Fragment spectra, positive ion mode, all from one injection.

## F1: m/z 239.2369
57.0699:999[C4H9+] 71.0855:731[C5H11+] 81.0700:464[C6H9+] 83.0858:446[C6H11+] 85.1013:461[C6H13+] 95.0856:913[C7H11+] 97.1012:316[C7H13+] 109.1011:597[C8H13+] 123.1172:327[C9H15+] 239.2369:414[precursor]
Ion formula C16H31O+; adduct and structure open. It comes off at 312 s. Energy setting: 23.

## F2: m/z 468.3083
69.0346:143 135.8665:176 161.0659:151 217.1580:165[C15H21O+] 228.9684:203 239.2001:159[C15H27O2+] 270.0422:170 303.0942:152 317.6579:147 327.2895:999[C20H39O3+]
Level 3: LPE 17:0 | C22H46NO7P | [M+H]+. It comes off at 289 s. Energy setting: 23.

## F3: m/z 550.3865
104.1071:335[C5H14NO+] 130.9172:54 184.0733:643[C5H15NO4P+] 236.0597:54 301.1989:53 432.6953:53 482.4271:54 509.3273:58 532.3760:120[C28H55NO6P+ (loss of H2O)] 550.3870:999[precursor]
Lipid: LPC 20:1 (C28H56NO7P, [M+H]+). It comes off at 317 s. Energy setting: 23.

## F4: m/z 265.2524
81.0700:29[C6H9+] 83.0856:41[C6H11+] 95.0856:47[C7H11+] 97.1011:63[C7H13+] 109.1011:38[C8H13+] 111.1170:35[C8H15+] 135.1169:39[C10H15+] 149.1325:38[C11H17+] 247.2420:230[C18H31+ (loss of H2O)] 265.2525:999[precursor]
Ion formula C18H33O+; adduct and structure open. Class: Fatty Acyls. It comes off at 311 s. Energy setting: 23.

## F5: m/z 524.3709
86.0964:13 104.1069:372[C5H14NO+] 150.8630:7 180.9637:9 184.0732:390[C5H15NO4P+] 228.9673:14 258.1093:10 506.3598:132[C26H53NO6P+ (loss of H2O)] 521.8822:9 524.3704:999[precursor]
LPC 18:0, C26H54NO7P, [M+H]+; lysophosphatidylcholine by its class-specific fragments. It comes off at 306 s. Energy setting: 23.

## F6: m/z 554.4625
71.0855:225[C5H11+] 88.9781:223 89.0598:859 111.1172:284[C8H15+] 131.8357:202 133.0861:833 177.1126:309 228.9612:269 327.2014:399[C14H31O8+] 537.4365:999[C29H61O8+ (loss of NH3)]
Likely formula C29H60O8 ([M+NH4]+, ion C29H64NO8+). Class: Organooxygen compounds. It comes off at 317 s. Energy setting: 23.
Structure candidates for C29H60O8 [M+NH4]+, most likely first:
CCCCCCCCCCCCCCCOCCOCCOCCOCCOCCOCCOCCO: 51%
CC(C)CCCC(C)CCCC(C)CCOCCOCCOCCOCCOCCOCCOCCO: 5%
something else: 44%

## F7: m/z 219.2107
68.0864:20 121.1010:29[C9H13+ (loss of C7H14)] 135.1170:66[C10H15+ (loss of C6H12)] 149.1323:57[C11H17+ (loss of C5H10)] 163.1484:38[C12H19+ (loss of C4H8)] 219.2107:999[precursor]
Ion formula C16H27+; adduct and structure open. It comes off at 297 s. Energy setting: 23.

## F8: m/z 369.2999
57.0699:124[C4H9+] 67.0542:9 71.0855:13[C5H11+] 81.0699:74[C6H9+] 99.0804:38[C6H11O+] 109.1012:35[C8H13+] 127.1117:254[C8H15O+] 155.1431:16[C10H19O+] 225.1843:12[C14H25O2+] 369.2996:999[precursor]
Ion formula C22H41O4+; adduct and structure open. It comes off at 308 s. Energy setting: 23.

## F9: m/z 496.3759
92.8748:26 104.1069:498[C5H14NO+] 184.0733:96[C5H15NO4P+] 228.9698:32 256.2119:26 283.1748:51 429.1521:92 496.3757:999[precursor]
Likely formula C25H54NO6P ([M+H]+, ion C25H55NO6P+). It comes off at 314 s. Energy setting: 23.
Structure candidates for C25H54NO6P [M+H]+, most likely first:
1-O-Hexadecyl-2-O-methyl-rac-glycero-3-phosphocholine, CCCCCCCCCCCCCCCCOCC(COP(=O)([O-])OCC[N+](C)(C)C)OC: 10%
1-O-hexadecyl-2-C-methyl-3-phosphatidylcholine, CCCCCCCCCCCCCCCCOCC(C)(O)COP(=O)([O-])OCC[N+](C)(C)C: 6%
something else: 84%

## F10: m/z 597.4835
116.0708:56[C5H10NO2+] 136.9856:46 152.1179:46 202.0777:292[C16H10+•] 226.1807:183[C13H24NO2+] 270.2057:44[C15H28NO3+] 300.9633:44 341.2438:867[C18H33N2O4+] 354.3001:999[C21H40NO3+] 580.4579:175[C34H62NO6+ (loss of NH3)]
Ion C34H65N2O6+; neutral C34H61NO6, RDBE 5; structure open. It comes off at 328 s. Energy setting: 23.

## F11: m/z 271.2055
111.0393:7 147.0804:16[C10H11O+] 211.1480:15[C16H19+ (loss of C3H8O)] 228.9632:9 229.1588:9[C16H21O+ (loss of C3H6)] 253.1946:9[C19H25+ (loss of H2O)] 271.2055:999[precursor]
Ion formula C19H27O+; adduct and structure open. Class: Prenol lipids. It comes off at 294 s. Energy setting: 23.

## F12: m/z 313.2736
57.0699:32[C4H9+] 71.0855:32[C5H11+] 83.0856:14[C6H11+] 85.1012:19[C6H13+] 95.0855:25[C7H11+] 109.1011:14[C8H13+] 123.1167:12[C9H15+] 239.2371:27[C16H31O+ (loss of C3H6O2)] 257.2476:29[C16H33O2+ (loss of C3H4O)] 313.2735:999[precursor]
[M+H-H2O]+ of MG 16:0, C19H38O4. It comes off at 314 s. Energy setting: 23.

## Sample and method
Species: Homo sapiens
Mass spectrometer: Thermo Orbitrap Exploris 240
Run details: time: 48 hours post infection; material: cultured fibroblast cells; strain: HFF-hTERT fibroblasts; treatment: HCMV infection (TB40/E-GFP); chromatography: Reversed phase; Phenomenex Kinetex C18 (100 x 2.1mm,2.6um)
Title: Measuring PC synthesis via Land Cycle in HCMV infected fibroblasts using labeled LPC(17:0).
